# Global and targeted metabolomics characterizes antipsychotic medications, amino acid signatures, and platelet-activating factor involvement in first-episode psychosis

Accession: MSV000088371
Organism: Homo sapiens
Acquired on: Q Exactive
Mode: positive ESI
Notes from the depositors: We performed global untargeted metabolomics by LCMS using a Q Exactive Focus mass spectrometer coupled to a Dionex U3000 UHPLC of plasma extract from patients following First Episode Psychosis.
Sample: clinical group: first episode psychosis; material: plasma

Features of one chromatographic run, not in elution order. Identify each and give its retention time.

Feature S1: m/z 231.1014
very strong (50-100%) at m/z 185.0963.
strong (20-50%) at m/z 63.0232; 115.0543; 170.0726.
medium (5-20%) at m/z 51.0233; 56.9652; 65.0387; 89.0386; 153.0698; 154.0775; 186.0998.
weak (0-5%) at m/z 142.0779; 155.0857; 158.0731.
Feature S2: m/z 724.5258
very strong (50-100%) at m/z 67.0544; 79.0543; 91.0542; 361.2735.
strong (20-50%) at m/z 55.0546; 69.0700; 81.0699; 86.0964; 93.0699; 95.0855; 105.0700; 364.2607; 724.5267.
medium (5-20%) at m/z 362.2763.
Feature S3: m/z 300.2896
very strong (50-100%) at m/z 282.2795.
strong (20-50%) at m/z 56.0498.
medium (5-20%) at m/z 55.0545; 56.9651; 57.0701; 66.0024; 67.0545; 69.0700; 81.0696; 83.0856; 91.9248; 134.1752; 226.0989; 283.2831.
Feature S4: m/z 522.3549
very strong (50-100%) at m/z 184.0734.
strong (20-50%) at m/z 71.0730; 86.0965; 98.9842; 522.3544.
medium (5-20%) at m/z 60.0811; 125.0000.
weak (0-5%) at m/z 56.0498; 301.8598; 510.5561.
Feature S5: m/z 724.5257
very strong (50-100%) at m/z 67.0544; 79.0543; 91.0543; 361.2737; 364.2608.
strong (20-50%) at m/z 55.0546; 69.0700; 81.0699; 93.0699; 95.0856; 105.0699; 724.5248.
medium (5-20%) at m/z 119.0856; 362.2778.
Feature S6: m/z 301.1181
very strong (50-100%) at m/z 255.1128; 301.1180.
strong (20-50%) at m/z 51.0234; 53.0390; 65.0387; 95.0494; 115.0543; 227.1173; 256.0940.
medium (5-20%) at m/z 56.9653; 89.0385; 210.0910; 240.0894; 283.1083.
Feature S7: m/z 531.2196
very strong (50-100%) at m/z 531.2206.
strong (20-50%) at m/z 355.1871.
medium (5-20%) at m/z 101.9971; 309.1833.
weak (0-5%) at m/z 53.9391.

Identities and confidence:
S1 (231.1014): Ion C14H15O3+, likely [M+H]+ of C14H14O3; structure open. Observed at 9.8 min.
Peak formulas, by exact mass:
- 185.0963: C13H13O+ (CH2O2 lost)
- 170.0726: C12H10O+•
- 155.0857: C12H11+ (C2H4O3 lost)
- 154.0775: C12H10+•
- 153.0698: C12H9+ (C2H6O3 lost)
- 115.0543: C9H7+ (C5H8O3 lost)
- 89.0386: C7H5+ (C7H10O3 lost)
- 65.0387: C5H5+ (C9H10O3 lost)
- 63.0232: C5H3+ (C9H12O3 lost)
- 51.0233: C4H3+ (C10H12O3 lost)
S2 (724.5258): Composition C41H75NO7P+; not identified further. Estimated probability 1.00. Observed at 15.1 min.
Peak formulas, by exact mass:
- 724.5267: precursor
- 364.2607: C18H39NO4P+
- 361.2735: C23H37O3+
- 105.0700: C8H9+
- 95.0855: C7H11+
- 93.0699: C7H9+
- 91.0542: C7H7+
- 86.0964: C5H12N+
- 81.0699: C6H9+
- 79.0543: C6H7+
- 69.0700: C5H9+
- 67.0544: C5H7+
- 55.0546: C4H7+
S3 (300.2896): Ion C18H38NO2+, likely [M+H]+ of C18H37NO2; structure open. Estimated probability 0.71. Observed at 13.4 min.
Peak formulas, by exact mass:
- 282.2795: C18H36NO+ (H2O lost)
- 83.0856: C6H11+
- 81.0696: C6H9+
- 69.0700: C5H9+
- 67.0545: C5H7+
- 57.0701: C4H9+
- 56.0498: C3H6N+
- 55.0545: C4H7+
Chance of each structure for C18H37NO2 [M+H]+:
- 3-dehydro-sphinganine, CCCCCCCCCCCCCCCC(=O)C(N)CO: 13%
- none of these: 87%
S4 (522.3549): Composition C26H53NO7P+; not identified further. Estimated probability 1.00. Observed at 14.6 min.
Peak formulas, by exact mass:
- 522.3544: precursor
- 184.0734: C5H15NO4P+
- 125.0000: C2H6O4P+
- 98.9842: H4O4P+
- 86.0965: C5H12N+
- 60.0811: C3H10N+
S5 (724.5257): [M+H]+ of PE O-36:5, C41H74NO7P. Observed at 15.5 min.
Peak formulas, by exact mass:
- 724.5248: precursor
- 364.2608: C18H39NO4P+
- 361.2737: C23H37O3+
- 119.0856: C9H11+
- 105.0699: C8H9+
- 95.0856: C7H11+
- 93.0699: C7H9+
- 91.0543: C7H7+
- 81.0699: C6H9+
- 79.0543: C6H7+
- 69.0700: C5H9+
- 67.0544: C5H7+
- 55.0546: C4H7+
S6 (301.1181): Ion C16H17N2O4+, likely [M+H]+ of C16H16N2O4; structure open. Estimated probability 0.84. Observed at 6.7 min.
Peak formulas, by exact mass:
- 301.1180: precursor
- 283.1083: C16H15N2O3+ (H2O lost)
- 255.1128: C15H15N2O2+ (CH2O2 lost)
- 240.0894: C14H12N2O2+•
- 227.1173: C14H15N2O+ (C2H2O3 lost)
- 210.0910: C14H12NO+ (C2H5NO3 lost)
- 115.0543: C9H7+ (C7H10N2O4 lost)
- 95.0494: C6H7O+
- 89.0385: C7H5+
- 65.0387: C5H5+
- 53.0390: C4H5+
- 51.0234: C4H3+
S7 (531.2196): Composition C26H36NaO10+; not identified further. Observed at 10.3 min.
Peak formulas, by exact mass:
- 531.2206: precursor
- 355.1871: C20H28NaO4+ (C6H8O6 lost)
- 309.1833: C19H26NaO2+
